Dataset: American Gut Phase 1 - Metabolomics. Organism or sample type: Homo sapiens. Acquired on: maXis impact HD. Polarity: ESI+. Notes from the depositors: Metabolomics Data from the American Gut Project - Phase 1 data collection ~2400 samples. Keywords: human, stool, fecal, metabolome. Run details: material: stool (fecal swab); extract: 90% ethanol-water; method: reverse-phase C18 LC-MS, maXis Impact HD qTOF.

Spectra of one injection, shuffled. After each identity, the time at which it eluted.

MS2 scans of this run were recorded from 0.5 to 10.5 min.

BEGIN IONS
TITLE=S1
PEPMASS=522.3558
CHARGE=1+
86.0978 2
89.0610 2
102.0682 1
104.1065 19 C5H14NO+
125.0030 6
184.0735 47 C5H15NO4P+
185.0736 4
203.1809 1
258.1096 1
339.2907 2 C21H39O3+ (loss of C5H14NO4P)
343.2231 1
403.2465 2
445.2716 1
463.2672 3
465.2563 1
504.3529 2
505.3413 2
519.7728 1
522.3567 100 C26H53NO7P+ (precursor)
END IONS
Fragments are those of a lysophosphatidylcholine. Mass fits LPC 18:1, C26H52NO7P, as [M+H]+. The chain is known only by its carbons and double bonds. It comes off at 360 s.

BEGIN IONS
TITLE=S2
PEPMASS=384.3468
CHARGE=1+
77.0366 4
81.0752 8
83.0491 4
84.0867 4
93.0713 3
95.0846 5
101.0599 3
107.0849 3
109.1026 8
111.0795 3
117.0912 4
125.1307 4
128.1049 7
132.0806 6 C9H10N+
135.1196 8
142.1250 4
146.0947 4
150.1326 4
170.1516 4
187.1176 4
191.1809 4
212.2048 6
221.2241 4
226.2183 3
241.1910 5
253.1915 3
265.1946 5
297.1734 4
298.2389 5 C17H32NO3+ (loss of C6H14)
303.3008 4
321.3152 13 C22H41O+ (loss of CH5NO2)
336.3586 4
338.3405 100 C22H44NO+ (loss of CH2O2)
339.3423 36
368.2325 4
382.3134 10
END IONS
Ion formula C23H46NO3+; adduct and structure open. It comes off at 460 s.

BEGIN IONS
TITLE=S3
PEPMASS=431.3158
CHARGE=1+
109.0992 6
113.0590 2
119.0871 3
123.0811 2 C8H11O+
123.1188 2
133.0993 3
135.1227 3
145.1042 3
147.1185 6
157.1017 10 C12H13+
159.1171 10 C12H15+
167.1112 2
171.1169 2
175.1106 4
176.1169 2
183.1156 2
185.1347 2
199.1448 2
211.1512 5
253.1960 32 C19H25+ (loss of C8H18O4)
254.1956 8
255.2139 4
256.2138 2
271.2069 56 C19H27O+ (loss of C8H16O3)
272.2073 9
273.2133 3
355.2634 13 C24H35O2+ (loss of C3H8O2)
356.2637 3
395.2986 7
396.2961 2
411.3077 2
413.3059 62 C27H41O3+ (loss of H2O)
414.3123 18
415.3114 2
429.3123 2
431.3163 100
END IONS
C27H43O4+; most likely C27H42O4 as [M+H]+. No structure assigned. Class: Steroids and steroid derivatives. It comes off at 362 s.

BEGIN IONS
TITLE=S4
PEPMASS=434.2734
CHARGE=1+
81.0668 8
83.0851 12 C6H11+
85.0695 11
93.0701 25 C7H9+
95.0858 32 C7H11+
99.0774 6
107.0850 9 C8H11+
113.0976 7
115.1052 8
121.1020 25 C9H13+
135.0824 6
135.1196 25
148.1142 7
150.1441 7
165.0938 7
177.1627 91
178.1689 16
191.1916 7
217.2695 7
219.1752 7 C15H23O+
236.2273 10
237.1857 51 C15H25O2+ (loss of C6H15NO6)
238.1937 18
241.1702 6
253.1009 7
253.1891 12
281.1288 7
297.2060 83 C17H29O4+ (loss of C4H11NO4)
298.2068 14
299.2101 12
317.2087 9
357.2267 100 C19H33O6+ (loss of C2H7NO2)
358.2338 25
405.1644 8
415.3186 7
432.2963 9
END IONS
C21H40NO8+; most likely C21H36O8 as [M+NH4]+. No structure assigned. Class: Carboxylic acids and derivatives. It comes off at 343 s.
Chance of each structure for C21H36O8 [M+NH4]+: [7-acetyloxy-4,4-bis(3-acetyloxypropyl)heptyl] acetate, CC(=O)OCCCC(CCCOC(C)=O)(CCCOC(C)=O)CCCOC(C)=O 0.07 | [(2S,3S,4R)-2,3,4-triacetyloxytridecyl] acetate, CCCCCCCCCC(OC(C)=O)C(OC(C)=O)C(COC(C)=O)OC(C)=O 0.05 | none of these 0.88

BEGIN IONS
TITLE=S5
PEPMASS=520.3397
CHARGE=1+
104.1070 18 C5H14NO+
105.1092 1
125.0005 4 C2H6O4P+
157.1214 1
184.0735 52 C5H15NO4P+
185.0772 3
199.1717 2
258.1106 3 C8H21NO6P+
337.2732 1
472.1804 1
502.3277 7 C26H49NO6P+ (loss of H2O)
517.2987 14
518.3021 6
520.3403 100 C26H51NO7P+ (precursor)
END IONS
LPC 18:2, C26H50NO7P, [M+H]+; lysophosphatidylcholine by its class-specific fragments. It comes off at 340 s.

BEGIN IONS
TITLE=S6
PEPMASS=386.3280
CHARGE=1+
81.0710 13
83.0838 8
93.0558 7
97.1049 7
109.0652 9 C7H9O+
109.0986 7
139.1133 8
147.0678 6
149.0885 5
158.1027 6
190.0917 5
201.9349 8
208.2144 5
209.1900 5 C14H25O+ (loss of C8H19NO3)
221.1198 5
254.2869 6
256.2565 6
261.2225 5
266.2832 32 C18H36N+ (loss of C4H8O4)
269.2576 8
284.2992 29
297.0854 6
299.0645 5
308.2925 16
311.2344 5
324.8599 5
326.2253 7
326.3041 100 C20H40NO2+ (loss of C2H4O2)
327.2814 9
327.3112 23
328.3179 9
345.3293 6
368.3175 39 C22H42NO3+ (loss of H2O)
369.3206 12
376.2292 8
386.3260 14 C22H44NO4+ (precursor)
END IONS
Ion formula C22H44NO4+; adduct and structure open. It comes off at 428 s.

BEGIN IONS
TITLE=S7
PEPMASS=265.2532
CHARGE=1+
79.0552 1 C6H7+ (loss of C12H26O)
81.0697 6 C6H9+ (loss of C12H24O)
82.0751 1
83.0851 10 C6H11+ (loss of C12H22O)
85.1008 2 C6H13+ (loss of C12H20O)
93.0690 3 C7H9+ (loss of C11H24O)
95.0852 10 C7H11+ (loss of C11H22O)
97.0647 3 C6H9O+ (loss of C12H24)
97.1018 10 C7H13+ (loss of C11H20O)
99.0805 1
107.0853 2 C8H11+ (loss of C10H22O)
109.1016 7 C8H13+ (loss of C10H20O)
111.0786 1
111.1168 7 C8H15+ (loss of C10H18O)
121.1012 8 C9H13+ (loss of C9H20O)
123.1172 7 C9H15+ (loss of C9H18O)
125.1319 2 C9H17+ (loss of C9H16O)
127.1138 1
135.1167 11 C10H15+ (loss of C8H18O)
137.1322 5 C10H17+ (loss of C8H16O)
138.1349 2
139.1129 1
149.1329 8 C11H17+ (loss of C7H16O)
151.1483 3 C11H19+ (loss of C7H14O)
153.1263 1
163.1500 4
165.1658 2
167.1414 1
177.1651 3
179.1839 1
181.1613 1
191.1805 2 C14H23+ (loss of C4H10O)
195.1732 1
247.2420 32 C18H31+ (loss of H2O)
248.2465 6
265.2531 100 C18H33O+ (precursor)
END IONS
Ion formula C18H33O+; adduct and structure open. Class: Fatty Acyls. It comes off at 387 s.

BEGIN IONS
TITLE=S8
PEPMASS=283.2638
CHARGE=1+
81.0695 20 C6H9+
83.0852 29 C6H11+
85.1010 28 C6H13+ (loss of C12H22O2)
95.0854 19 C7H11+ (loss of C11H24O2)
97.0648 17 C6H9O+ (loss of C12H26O)
97.1011 29 C7H13+ (loss of C11H22O2)
107.0858 12 C8H11+ (loss of C10H24O2)
109.1013 18 C8H13+ (loss of C10H22O2)
111.0805 15 C7H11O+ (loss of C11H24O)
111.1169 17 C8H15+ (loss of C10H20O2)
115.0752 12 C6H11O2+ (loss of C12H24)
121.1014 24 C9H13+ (loss of C9H22O2)
123.1167 11 C9H15+ (loss of C9H20O2)
125.0957 24 C8H13O+ (loss of C10H22O)
129.0910 15 C7H13O2+ (loss of C11H22)
135.1171 31 C10H15+ (loss of C8H20O2)
139.1122 30 C9H15O+ (loss of C9H20O)
143.1073 14 C8H15O2+ (loss of C10H20)
149.1326 28 C11H17+ (loss of C7H18O2)
153.1278 29 C10H17O+ (loss of C8H18O)
157.1233 14 C9H17O2+ (loss of C9H18)
163.1490 26
167.1435 28 C11H19O+ (loss of C7H16O)
171.1386 13 C10H19O2+ (loss of C8H16)
177.1642 19
181.1591 23 C12H21O+ (loss of C6H14O)
185.1542 13 C11H21O2+ (loss of C7H14)
191.1799 13
195.1747 19 C13H23O+ (loss of C5H12O)
199.1701 12 C12H23O2+ (loss of C6H12)
209.1905 16 C14H25O+ (loss of C4H10O)
247.2429 87 C18H31+ (loss of 2 H2O)
248.2462 19
265.2533 100 C18H33O+ (loss of H2O)
266.2569 22
283.2637 21 C18H35O2+ (precursor)
END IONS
Ion formula C18H35O2+; adduct and structure open. It comes off at 387 s.

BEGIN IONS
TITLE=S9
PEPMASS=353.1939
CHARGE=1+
81.0701 3 C6H9+
91.0535 1 C7H7+
93.0738 1
95.0856 8 C7H11+
97.0990 1
109.1012 3 C8H13+
111.1157 1
121.0477 1
133.0983 2
137.9680 1
147.1120 1
151.1465 8
152.1555 1
155.0670 2
159.1137 1
162.1118 1
175.1461 1
177.1266 1
178.0831 1
193.1568 1 C11H22NaO+ (loss of C6H8O5)
201.9468 1
211.0424 1
231.1759 1
233.1534 2 C15H21O2+ (loss of C2H9NaO4)
234.1554 2
293.1721 19 C15H26NaO4+ (loss of C2H4O2)
294.1393 1
294.1742 3
294.1992 1
313.1749 2
331.1953 1
335.2896 1
350.0879 1
351.0179 1
351.2134 6
353.1941 100 C17H30NaO6+ (precursor)
END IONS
C17H30NaO6+; most likely C17H30O6 as [M+Na]+. No structure assigned. It comes off at 335 s.
Chance of each structure for C17H30O6 [M+Na]+: (3,7-diacetyloxy-2,8-dimethylnonan-5-yl) acetate, CC(=O)OC(CC(OC(C)=O)C(C)C)CC(OC(C)=O)C(C)C 0.11 | 2,2-bis(acetyloxymethyl)nonyl acetate, CCCCCCCC(COC(C)=O)(COC(C)=O)COC(C)=O 0.11 | none of these 0.78

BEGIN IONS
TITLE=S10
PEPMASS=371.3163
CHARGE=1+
101.0607 8 C5H9O2+
111.0439 19 C6H7O2+
113.1324 7
129.0549 100 C6H9O3+
130.0565 5
131.0611 2
147.0657 80 C6H11O4+
148.0678 8
241.1807 6 C14H25O3+ (loss of C8H18O)
242.1916 4
259.1910 16 C14H27O4+ (loss of C8H16)
355.0684 5
369.3492 3
END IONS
Tentative: Di(2-ethylhexyl) adipate (C22H42O4, [M+H]+), CCCCC(CC)COC(=O)CCCCC(=O)OCC(CC)CCCC, or a close isomer. It comes off at 500 s.

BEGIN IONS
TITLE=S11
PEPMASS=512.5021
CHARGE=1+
83.0839 3
87.0416 5
89.0608 4
95.0845 3
97.1012 4 C7H13+
98.9847 5
139.0238 4
151.0779 3
235.0061 3
235.2500 3
241.2730 3
242.2483 17 C15H32NO+
243.2488 4
252.2692 12 C17H34N+
256.2597 9
257.2699 8
270.2803 30 C17H36NO+
271.2791 6
282.2861 3
283.1817 5
288.2926 3
366.4166 3
430.7485 4
451.0490 3
471.3307 3
476.4836 8 C32H62NO+ (loss of 2 H2O)
477.4826 3
492.4954 3
494.4944 75 C32H64NO2+ (loss of H2O)
495.3949 8
495.5005 24
496.5027 5
503.3814 3
509.4203 3
510.3959 5
512.5031 100 C32H66NO3+ (precursor)
END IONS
C32H66NO3+; most likely C32H65NO3 as [M+H]+. No structure assigned. Class: Sphingolipids. It comes off at 567 s.

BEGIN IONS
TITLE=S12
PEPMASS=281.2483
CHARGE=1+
79.0535 7 C6H7+
81.0695 30 C6H9+
83.0852 19 C6H11+ (loss of C12H22O2)
85.0644 5 C5H9O+ (loss of C13H24O)
95.0853 20 C7H11+ (loss of C11H22O2)
97.1006 21 C7H13+ (loss of C11H20O2)
107.0846 15 C8H11+ (loss of C10H22O2)
109.1015 20 C8H13+ (loss of C10H20O2)
111.0816 4
111.1172 22 C8H15+ (loss of C10H18O2)
121.1023 5
123.1186 27
125.1320 8 C9H17+ (loss of C9H16O2)
133.1013 9
135.1168 7 C10H15+ (loss of C8H18O2)
137.0984 4
137.1327 5 C10H17+ (loss of C8H16O2)
141.1284 100 C9H17O+ (loss of C9H16O)
142.1302 9
147.1192 9
149.1332 5 C11H17+ (loss of C7H16O2)
151.1105 6
161.1312 5
165.1635 4 C12H21+ (loss of C6H12O2)
175.1467 4
179.1446 6
179.1799 4 C13H23+ (loss of C5H10O2)
181.1600 6
193.1610 4
235.2462 7
245.2268 17 C18H29+ (loss of 2 H2O)
246.2300 8
253.2533 33 C17H33O+ (loss of CO)
254.2575 9
263.2395 20
281.2484 31 C18H33O2+ (precursor)
END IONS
Ion formula C18H33O2+; adduct and structure open. It comes off at 398 s.

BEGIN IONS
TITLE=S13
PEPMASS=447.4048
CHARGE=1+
83.0841 2
85.1009 12 C6H13+
89.0596 68
97.0981 2
98.9865 2
99.0805 2
107.0699 5 C4H11O3+
111.1153 2
113.1304 5
126.1379 2
133.0604 2
133.0859 50
140.1552 3
151.0966 3 C6H15O4+
157.2017 2
158.1112 2
163.1434 2
169.1935 4
177.1109 12
181.1917 3
183.2155 5
184.2003 2
195.0356 2
195.1223 71 C8H19O5+
196.1389 3
202.9302 2
211.2535 2
229.2334 2
239.1447 2
311.2940 7
341.3426 2
345.2782 2
404.3946 2
429.0845 3
445.2411 11
447.4059 100 C26H55O5+ (precursor)
END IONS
C26H55O5+; most likely C26H54O5 as [M+H]+. No structure assigned. It comes off at 512 s.
Chance of each structure for C26H54O5 [M+H]+: 2-[2-[2-(2-octadecoxyethoxy)ethoxy]ethoxy]ethanol, CCCCCCCCCCCCCCCCCCOCCOCCOCCOCCO 0.49 | none of these 0.51

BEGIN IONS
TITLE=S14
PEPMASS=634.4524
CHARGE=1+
85.1021 7 C6H13+
87.0445 7 C4H7O2+
89.0598 21 C4H9O2+
103.0373 3
121.0648 6 C8H9O+
131.0692 3
133.0868 20
165.0928 6
175.0958 4 C8H15O4+
177.1126 10 C8H17O4+
199.0966 3 C10H15O4+
203.1770 3
209.1190 4 C15H15N+•
210.1162 4
221.1350 4
242.2838 3 C16H36N+
247.2070 15 C17H27O+
248.2084 4
257.2277 8 C19H29+
291.2320 17 C19H31O2+
292.2367 6
377.2671 4
379.3077 3 C23H41NO3+•
457.2940 5
517.3149 6
553.2966 4
557.3351 3
577.3366 10
579.3138 4
617.4237 21 C33H61O10+ (loss of NH3)
618.4254 7
619.4236 4
631.4020 7
631.4333 6
632.3801 4
634.4531 100 C33H64NO10+ (precursor)
END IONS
Nonoxynol-9, CCCCCCCCCc1ccc(OCCOCCOCCOCCOCCOCCOCCOCCOCCO)cc1 or a close isomer (C33H60O10, [M+NH4]+). It comes off at 384 s.
Chance of each structure for C33H60O10 [M+NH4]+: Nonoxynol-9, CCCCCCCCCc1ccc(OCCOCCOCCOCCOCCOCCOCCOCCOCCO)cc1 0.43 | CCCCCCC(C)(C)c1ccc(OCCOCCOCCOCCOCCOCCOCCOCCOCCO)cc1 0.08 | CCC(C)CC(C)(CC)c1ccc(OCCOCCOCCOCCOCCOCCOCCOCCOCCO)cc1 0.04 | none of these 0.45

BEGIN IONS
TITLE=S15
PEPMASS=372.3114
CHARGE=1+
83.0858 3
95.0786 3
97.0649 3
109.1037 6
111.1170 3
123.1184 3
165.1672 3
192.9785 2
201.2292 4
207.1762 4
210.1106 3
216.1897 3
227.1461 3
235.2453 2
237.2186 3
240.2687 2
243.2067 2
252.2719 27
253.2755 7
270.2799 19 C17H36NO+ (loss of C4H6O3)
271.2881 7
272.2794 3
284.3555 2
294.2810 12
295.2838 4
305.6659 2
308.1715 2
312.2903 100 C19H38NO2+ (loss of C2H4O2)
313.2903 19
314.2981 2
353.3266 4
354.3058 11
355.3062 15
370.2630 4
370.2871 3
372.3146 9 C21H42NO4+ (precursor)
END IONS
Ion formula C21H42NO4+; adduct and structure open. It comes off at 403 s.

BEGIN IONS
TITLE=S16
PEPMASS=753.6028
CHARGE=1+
133.0868 3
135.1176 5 C10H15+
149.1325 4
163.1494 4
177.1644 2
181.1235 3
195.1395 5
209.1556 2
223.1694 3
227.2009 3
237.1868 2
242.2870 2
245.2275 3
249.1870 4
263.2032 4
277.2172 2
323.2734 6 C24H35+
341.2833 11 C24H37O+
359.2953 100 C24H39O2+
360.2990 27
361.3029 3
751.4815 64
END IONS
Ion formula C48H81O6+; adduct and structure open. Class: Steroids and steroid derivatives. It comes off at 376 s.
